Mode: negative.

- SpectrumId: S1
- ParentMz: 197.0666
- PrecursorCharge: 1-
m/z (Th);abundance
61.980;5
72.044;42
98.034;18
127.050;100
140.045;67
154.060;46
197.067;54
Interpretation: C7H10N4O3, seen as [M-H]-. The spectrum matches 5-Acetylamino-6-amino-3-methyluracil, c1(N)[nH]c(=O)n(C)c(=O)c1NC(C)=O (MSI level 2). Observed at 5.7 min. CE 30.
Peak formulas, by exact mass: 72.044 C3H6NO-; 98.034 C3H4N3O- (loss of C4H5NO2); 127.050 C5H7N2O2- (loss of C2H2N2O); 140.045 C5H6N3O2- (piece *c1c(N)[nH]c(=O)n(C)c1=O); 154.060 C6H8N3O2- (loss of HNCO); 197.067 C7H9N4O3- (precursor)

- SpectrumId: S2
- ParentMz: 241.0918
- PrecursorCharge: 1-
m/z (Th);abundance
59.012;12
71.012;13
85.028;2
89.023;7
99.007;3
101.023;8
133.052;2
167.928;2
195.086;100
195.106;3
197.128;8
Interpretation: Ion formula C8H17O8-; adduct and structure open. Estimated probability 1.00. Observed at 5.4 min. CE 30.
Peak formulas, by exact mass: 59.012 C2H3O2-; 71.012 C3H3O2-; 89.023 C3H5O3-; 101.023 C4H5O3-; 195.086 C7H15O6- (loss of CH2O2)

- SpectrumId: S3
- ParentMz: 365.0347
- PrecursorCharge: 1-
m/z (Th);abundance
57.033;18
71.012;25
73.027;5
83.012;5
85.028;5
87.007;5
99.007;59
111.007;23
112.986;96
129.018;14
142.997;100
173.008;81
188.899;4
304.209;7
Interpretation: Ion formula C12H13O13-; adduct and structure open. This ion alone may not settle the call. Estimated probability 0.97. Observed at 5.0 min. CE 30.
Peak formulas, by exact mass: 57.033 C3H5O-; 71.012 C3H3O2-; 73.027 C3H5O2-; 83.012 C4H3O2-; 85.028 C4H5O2-; 87.007 C3H3O3-; 99.007 C4H3O3-; 111.007 C5H3O3-; 112.986 C4HO4-; 129.018 C5H5O4-; 142.997 C5H3O5-; 173.008 C6H5O6-

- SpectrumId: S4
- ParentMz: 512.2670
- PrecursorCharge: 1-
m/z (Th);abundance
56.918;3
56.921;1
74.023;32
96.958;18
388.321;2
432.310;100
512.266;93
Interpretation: Best structure, with high confidence: Sulfoglycolithocholic acid, CC(CCC(=O)NCC(=O)O)C1CCC2C3CCC4CC(OS(=O)(=O)O)CCC4(C)C3CCC12C (C26H43NO7S, [M-H]-). Estimated probability 0.97. Observed at 5.3 min. CE 30.
Chance of each structure for C26H43NO7S [M-H]-: Sulfoglycolithocholic acid, CC(CCC(=O)NCC(=O)O)C1CCC2C3CCC4CC(OS(=O)(=O)O)CCC4(C)C3CCC12C: 97%; not listed: 3%
Peak formulas, by exact mass: 74.023 C2H4NO2- glycinate; 96.958 HO4S- hydrogen sulfate; 432.310 C26H42NO4- (loss of SO3); 512.266 C26H42NO7S- (precursor)

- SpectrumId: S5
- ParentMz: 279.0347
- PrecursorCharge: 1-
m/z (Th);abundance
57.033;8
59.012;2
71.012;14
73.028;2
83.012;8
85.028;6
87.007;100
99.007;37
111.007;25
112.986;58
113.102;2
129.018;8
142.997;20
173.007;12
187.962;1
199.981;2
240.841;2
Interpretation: Ion formula C9H11O10-; adduct and structure open. This ion alone may not settle the call. Estimated probability 0.95. Observed at 5.4 min. CE 30.
Peak formulas, by exact mass: 57.033 C3H5O-; 71.012 C3H3O2-; 83.012 C4H3O2-; 85.028 C4H5O2-; 87.007 C3H3O3-; 99.007 C4H3O3-; 111.007 C5H3O3-; 112.986 C4HO4-; 129.018 C5H5O4-; 142.997 C5H3O5-; 173.007 C6H5O6-

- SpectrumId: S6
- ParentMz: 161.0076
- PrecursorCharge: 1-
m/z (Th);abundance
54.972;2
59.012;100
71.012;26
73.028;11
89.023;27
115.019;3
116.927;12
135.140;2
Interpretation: Ion formula C5H5O6-; adduct and structure open. Estimated probability 0.99. Observed at 5.1 min. CE 30.
Peak formulas, by exact mass: 59.012 C2H3O2-; 71.012 C3H3O2- (loss of C2H2O4); 73.028 C3H5O2- (loss of C2O4); 89.023 C3H5O3- (loss of C2O3)

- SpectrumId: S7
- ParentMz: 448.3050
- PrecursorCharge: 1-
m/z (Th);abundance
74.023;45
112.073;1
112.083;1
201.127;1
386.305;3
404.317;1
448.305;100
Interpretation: [M-H]- of C26H43NO5: Glycoursodeoxycholic acid, CC(CCC(=O)NCC(=O)O)C1CCC2C3C(O)CC4CC(O)CCC4(C)C3CCC12C, or an isomer much like it. Estimated probability 0.95. Observed at 4.9 min. CE 30.
Chance of each structure for C26H43NO5 [M-H]-: glycodeoxycholic acid, CC(CCC(=O)NCC(=O)O)C1CCC2C3CCC4CC(O)CCC4(C)C3CC(O)C12C: 30%; Glycoursodeoxycholic acid, CC(CCC(=O)NCC(=O)O)C1CCC2C3C(O)CC4CC(O)CCC4(C)C3CCC12C: 14%; Glycohyodeoxycholic acid, CC(CCC(=O)NCC(=O)O)C1CCC2C3CC(O)C4CC(O)CCC4(C)C3CCC12C: 7%; not listed: 49%
Peak formulas, by exact mass: 74.023 C2H4NO2-; 386.305 C25H40NO2- (loss of CH2O3); 448.305 C26H42NO5- (precursor)

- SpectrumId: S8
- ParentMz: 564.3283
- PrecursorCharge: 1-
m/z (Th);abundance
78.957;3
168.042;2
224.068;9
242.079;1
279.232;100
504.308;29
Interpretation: Level 3: LPC 18:2 | C26H50NO7P | [M+HCOO]-. The chain is known only by its carbons and double bonds. Observed at 5.6 min. CE 30.
Peak formulas, by exact mass: 279.232 C18H31O2-; 504.308 C25H47NO7P- (loss of C2H4O2)

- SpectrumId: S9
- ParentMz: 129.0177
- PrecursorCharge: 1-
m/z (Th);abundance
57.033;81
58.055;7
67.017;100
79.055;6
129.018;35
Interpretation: Ion formula C5H5O4-; adduct and structure open. Estimated probability 0.92. Observed at 4.6 min. CE 30.
Peak formulas, by exact mass: 57.033 C3H5O- (loss of C2O3); 67.017 C4H3O- (loss of CH2O3); 129.018 C5H5O4- (precursor)

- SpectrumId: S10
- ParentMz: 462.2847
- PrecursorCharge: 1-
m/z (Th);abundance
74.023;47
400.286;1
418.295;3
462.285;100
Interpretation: Ion C26H40NO6-, likely [M-H]- of C26H41NO6; structure open. Estimated probability 0.98. Observed at 5.7 min. CE 30.
Peak formulas, by exact mass: 74.023 C2H4NO2-; 418.295 C25H40NO4- (loss of CO2); 462.285 C26H40NO6- (precursor)

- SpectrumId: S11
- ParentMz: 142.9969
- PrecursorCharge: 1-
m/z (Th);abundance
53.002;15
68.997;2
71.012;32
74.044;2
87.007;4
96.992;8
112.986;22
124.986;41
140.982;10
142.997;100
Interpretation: Ion formula C5H3O5-; adduct and structure open. Estimated probability 1.00. Observed at 4.7 min. CE 30.
Peak formulas, by exact mass: 53.002 C3HO- (loss of C2H2O4); 68.997 C3HO2- (loss of C2H2O3); 71.012 C3H3O2- (loss of C2O3); 87.007 C3H3O3- (loss of C2O2); 96.992 C4HO3- (loss of CH2O2); 112.986 C4HO4- (loss of CH2O); 142.997 C5H3O5- (precursor)

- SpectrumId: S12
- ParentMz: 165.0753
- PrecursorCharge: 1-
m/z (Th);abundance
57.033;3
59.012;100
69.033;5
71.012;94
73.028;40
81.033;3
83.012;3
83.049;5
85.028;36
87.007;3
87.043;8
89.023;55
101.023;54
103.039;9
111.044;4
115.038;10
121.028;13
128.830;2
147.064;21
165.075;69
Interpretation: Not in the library, but it fragments like Mannitol (OCC(O)C(O)C(O)C(O)CO) offset by -15.9949 = -O. Formula C6H14O5, [M-H]-. Likely change: one oxygen fewer (a deoxy form). Observed at 5.5 min. CE 30.
Peak formulas, by exact mass: 57.033 C3H5O-; 59.012 C2H3O2-; 69.033 C4H5O- (loss of C2H8O4); 71.012 C3H3O2- (loss of C3H10O3); 73.028 C3H5O2- (loss of C3H8O3); 81.033 C5H5O- (loss of CH8O4); 83.012 C4H3O2- (loss of C2H10O3); 85.028 C4H5O2- (loss of C2H8O3); 87.007 C3H3O3- (loss of C3H10O2); 89.023 C3H5O3- (loss of C3H8O2); 101.023 C4H5O3- (loss of C2H8O2); 103.039 C4H7O3- (loss of C2H6O2); 115.038 C5H7O3- (loss of CH6O2); 147.064 C6H11O4- (loss of H2O); 165.075 C6H13O5- (precursor)

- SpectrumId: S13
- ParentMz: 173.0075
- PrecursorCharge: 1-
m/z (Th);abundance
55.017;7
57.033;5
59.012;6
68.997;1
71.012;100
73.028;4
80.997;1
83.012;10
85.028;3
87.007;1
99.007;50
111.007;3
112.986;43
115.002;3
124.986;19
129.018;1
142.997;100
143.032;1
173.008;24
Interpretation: Putatively Dehydroascorbic acid (C6H6O6, [M-H]-): O=C1OC(C(O)CO)C(=O)C1=O. Observed at 5.0 min. CE 30.
Peak formulas, by exact mass: 55.017 C3H3O-; 57.033 C3H5O-; 59.012 C2H3O2- acetate or sugar cross-ring ion; 68.997 C3HO2-; 71.012 C3H3O2-; 73.028 C3H5O2- (loss of C3O4); 80.997 C4HO2- (loss of C2H4O4); 83.012 C4H3O2- (loss of C2H2O4); 85.028 C4H5O2- (loss of C2O4); 87.007 C3H3O3- (loss of C3H2O3); 99.007 C4H3O3- (loss of C2H2O3); 111.007 C5H3O3- (loss of CH2O3); 112.986 C4HO4- (piece *C1OC(=O)C(=O)C1=O); 115.002 C4H3O4- (loss of C2H2O2); 129.018 C5H5O4- (loss of CO2); 142.997 C5H3O5- (loss of CH2O); 173.008 C6H5O6- (precursor)

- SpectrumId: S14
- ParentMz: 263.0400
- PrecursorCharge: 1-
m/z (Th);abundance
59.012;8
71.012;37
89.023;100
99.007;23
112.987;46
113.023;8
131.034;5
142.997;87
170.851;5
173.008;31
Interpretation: Ion formula C9H11O9-; adduct and structure open. Estimated probability 0.96. Observed at 5.4 min. CE 30.
Chance of each structure for C9H12O9 [M-H]-: CC(O)C(=O)OC(O)(CO)C1OC(=O)C(O)=C1O: 7%; CC(O)C(=O)OC1(CO)OC(=O)C(CO)OC1=O: 7%; not listed: 86%
Peak formulas, by exact mass: 59.012 C2H3O2-; 71.012 C3H3O2-; 89.023 C3H5O3-; 99.007 C4H3O3-; 112.987 C4HO4-; 113.023 C5H5O3-; 131.034 C5H7O4-; 142.997 C5H3O5-; 173.008 C6H5O6- (loss of C3H6O3)

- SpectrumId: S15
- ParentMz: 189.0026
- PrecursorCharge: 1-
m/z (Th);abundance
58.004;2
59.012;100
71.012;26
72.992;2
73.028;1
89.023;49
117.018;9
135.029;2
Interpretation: Ion formula C6H5O7-; adduct and structure open. This ion alone may not settle the call. Estimated probability 0.98. Observed at 5.2 min. CE 30.
Peak formulas, by exact mass: 59.012 C2H3O2-; 71.012 C3H3O2-; 89.023 C3H5O3- (loss of C3O4); 117.018 C4H5O4- (loss of C2O3)

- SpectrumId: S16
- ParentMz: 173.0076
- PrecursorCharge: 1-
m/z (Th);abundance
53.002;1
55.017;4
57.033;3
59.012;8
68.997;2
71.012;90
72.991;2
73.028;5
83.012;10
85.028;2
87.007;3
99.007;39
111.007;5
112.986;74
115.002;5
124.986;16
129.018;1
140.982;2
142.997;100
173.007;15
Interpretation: Dehydroascorbic acid, C6H6O6, [M-H]-, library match (level 2). SMILES O=C1OC(C(O)CO)C(=O)C1=O. Observed at 5.7 min. CE 30.
Peak formulas, by exact mass: 53.002 C3HO-; 55.017 C3H3O-; 57.033 C3H5O-; 59.012 C2H3O2- acetate or sugar cross-ring ion; 68.997 C3HO2-; 71.012 C3H3O2-; 72.991 C2HO3-; 73.028 C3H5O2- (loss of C3O4); 83.012 C4H3O2- (loss of C2H2O4); 85.028 C4H5O2- (loss of C2O4); 87.007 C3H3O3- (loss of C3H2O3); 99.007 C4H3O3- (loss of C2H2O3); 111.007 C5H3O3- (loss of CH2O3); 112.986 C4HO4- (piece *C1OC(=O)C(=O)C1=O); 115.002 C4H3O4- (loss of C2H2O2); 129.018 C5H5O4- (loss of CO2); 142.997 C5H3O5- (loss of CH2O); 173.007 C6H5O6- (precursor)

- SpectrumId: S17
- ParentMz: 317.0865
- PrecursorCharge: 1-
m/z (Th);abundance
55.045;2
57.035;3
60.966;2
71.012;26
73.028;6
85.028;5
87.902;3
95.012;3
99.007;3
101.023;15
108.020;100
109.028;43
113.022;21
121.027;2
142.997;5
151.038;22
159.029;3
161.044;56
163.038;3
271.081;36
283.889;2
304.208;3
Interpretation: Ion formula C13H17O9-; adduct and structure open. Estimated probability 0.99. Observed at 5.0 min. CE 30.
Peak formulas, by exact mass: 71.012 C3H3O2-; 73.028 C3H5O2-; 85.028 C4H5O2-; 101.023 C4H5O3-; 109.028 C6H5O2-; 113.022 C5H5O3-; 142.997 C5H3O5-; 151.038 C8H7O3-; 161.044 C6H9O5-; 271.081 C12H15O7- (loss of CH2O2)

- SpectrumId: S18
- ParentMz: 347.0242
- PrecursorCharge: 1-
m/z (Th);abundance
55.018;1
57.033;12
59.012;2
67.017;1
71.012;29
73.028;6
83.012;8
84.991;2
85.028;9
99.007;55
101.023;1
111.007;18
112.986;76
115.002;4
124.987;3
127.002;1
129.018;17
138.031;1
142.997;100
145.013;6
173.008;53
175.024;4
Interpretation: Ion formula C12H11O12-; adduct and structure open. Estimated probability 0.99. Observed at 5.0 min. CE 30.
Peak formulas, by exact mass: 57.033 C3H5O-; 71.012 C3H3O2-; 73.028 C3H5O2-; 83.012 C4H3O2-; 85.028 C4H5O2-; 99.007 C4H3O3-; 111.007 C5H3O3-; 112.986 C4HO4-; 129.018 C5H5O4-; 142.997 C5H3O5-; 145.013 C5H5O5-; 173.008 C6H5O6-

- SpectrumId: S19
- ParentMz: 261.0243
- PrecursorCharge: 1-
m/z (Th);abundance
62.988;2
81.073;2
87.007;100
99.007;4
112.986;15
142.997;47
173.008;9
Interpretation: Ion formula C9H9O9-; adduct and structure open. Estimated probability 0.99. Observed at 5.4 min. CE 30.
Peak formulas, by exact mass: 87.007 C3H3O3-; 99.007 C4H3O3-; 112.986 C4HO4-; 142.997 C5H3O5-; 173.008 C6H5O6- (loss of C3H4O3)

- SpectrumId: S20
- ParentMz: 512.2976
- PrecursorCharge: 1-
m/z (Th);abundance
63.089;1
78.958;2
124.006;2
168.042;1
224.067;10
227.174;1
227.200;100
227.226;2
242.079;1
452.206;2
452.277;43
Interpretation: LPC 14:0, C22H46NO7P, [M+HCOO]-; lysophosphatidylcholine by its class-specific fragments. Observed at 5.7 min. CE 30.
Peak formulas, by exact mass: 227.200 C14H27O2-; 452.277 C21H43NO7P- (loss of C2H4O2)

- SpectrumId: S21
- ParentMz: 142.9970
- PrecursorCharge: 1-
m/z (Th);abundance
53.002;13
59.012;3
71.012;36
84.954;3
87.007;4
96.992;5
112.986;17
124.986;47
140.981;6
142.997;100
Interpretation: Ion formula C5H3O5-; adduct and structure open. Estimated probability 1.00. Observed at 5.0 min. CE 30.
Peak formulas, by exact mass: 53.002 C3HO- (loss of C2H2O4); 59.012 C2H3O2- (loss of C3O3); 71.012 C3H3O2- (loss of C2O3); 87.007 C3H3O3- (loss of C2O2); 96.992 C4HO3- (loss of CH2O2); 112.986 C4HO4- (loss of CH2O); 142.997 C5H3O5- (precursor)

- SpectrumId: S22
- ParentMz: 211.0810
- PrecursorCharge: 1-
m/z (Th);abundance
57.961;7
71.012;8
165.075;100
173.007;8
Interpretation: Ion formula C7H15O7-; adduct and structure open. Estimated probability 0.99. Observed at 5.5 min. CE 30.
Peak formulas, by exact mass: 71.012 C3H3O2-; 165.075 C6H13O5- (loss of CH2O2)

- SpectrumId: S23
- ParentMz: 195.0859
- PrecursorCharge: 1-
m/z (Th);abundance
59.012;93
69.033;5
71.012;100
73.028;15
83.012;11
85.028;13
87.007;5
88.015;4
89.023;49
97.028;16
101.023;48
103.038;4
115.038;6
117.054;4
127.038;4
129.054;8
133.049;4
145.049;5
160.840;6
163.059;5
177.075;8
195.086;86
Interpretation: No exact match. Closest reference: Mannitol, OCC(O)C(O)C(O)C(O)CO ([M+HCOO]- 227.0772), shifted by -31.9898 (-O2). So [M+HCOO]- of C6H14O4. Suggests two oxygens fewer. Observed at 5.5 min. CE 30.
Peak formulas, by exact mass: 59.012 C2H3O2-; 69.033 C4H5O-; 71.012 C3H3O2-; 73.028 C3H5O2-; 83.012 C4H3O2-; 85.028 C4H5O2-; 87.007 C3H3O3-; 89.023 C3H5O3-; 97.028 C5H5O2- (loss of C2H10O4); 101.023 C4H5O3- (loss of C3H10O3); 103.038 C4H7O3- (loss of C3H8O3); 115.038 C5H7O3- (loss of C2H8O3); 117.054 C5H9O3- (loss of C2H6O3); 163.059 C6H11O5- (loss of CH4O); 195.086 C7H15O6- (precursor)

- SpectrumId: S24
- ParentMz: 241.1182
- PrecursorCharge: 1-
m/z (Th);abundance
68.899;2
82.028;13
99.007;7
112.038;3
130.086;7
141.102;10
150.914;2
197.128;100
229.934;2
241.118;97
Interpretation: Ion C11H17N2O4-, likely [M-H]- of C11H18N2O4; structure open. Estimated probability 0.99. Observed at 5.3 min. CE 30.
Chance of each structure for C11H18N2O4 [M-H]-: Pyroglutamylleucine, CC(C)CC(NC(=O)C1CCC(=O)N1)C(=O)O: 41%; PyroglutamylIsoleucine, CCC(C)C(NC(=O)C1CCC(=O)N1)C(=O)O: 28%; 2-[(5-oxopyrrolidine-2-carbonyl)amino]hexanoic acid, CCCCC(NC(=O)C1CCC(=O)N1)C(=O)O: 5%; not listed: 26%
Peak formulas, by exact mass: 82.028 C4H4NO-; 99.007 C4H3O3-; 130.086 C6H12NO2-; 141.102 C7H13N2O-; 197.128 C10H17N2O2- (loss of CO2); 241.118 C11H17N2O4- (precursor)

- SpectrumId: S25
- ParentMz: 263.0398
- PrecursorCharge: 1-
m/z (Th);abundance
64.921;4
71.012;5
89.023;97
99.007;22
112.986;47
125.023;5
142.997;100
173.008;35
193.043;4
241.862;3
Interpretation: Ion formula C9H11O9-; adduct and structure open. Estimated probability 0.96. Observed at 4.6 min. CE 30.
Chance of each structure for C9H12O9 [M-H]-: CC(O)C(=O)OC(O)(CO)C1OC(=O)C(O)=C1O: 7%; CC(O)C(=O)OC1(CO)OC(=O)C(CO)OC1=O: 7%; not listed: 86%
Peak formulas, by exact mass: 71.012 C3H3O2-; 89.023 C3H5O3-; 99.007 C4H3O3-; 112.986 C4HO4-; 125.023 C6H5O3-; 142.997 C5H3O5-; 173.008 C6H5O6- (loss of C3H6O3)

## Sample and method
Organism: Homo sapiens
Instrument: Thermo Q Exactive Plus Orbitrap
Study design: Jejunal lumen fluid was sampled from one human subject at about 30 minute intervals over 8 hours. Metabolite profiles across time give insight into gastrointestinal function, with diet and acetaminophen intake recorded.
Material: jejunum lumen supernatant
Time: time point 5
Method: HILIC, negative mode
Run details: factor: Time point 5
Data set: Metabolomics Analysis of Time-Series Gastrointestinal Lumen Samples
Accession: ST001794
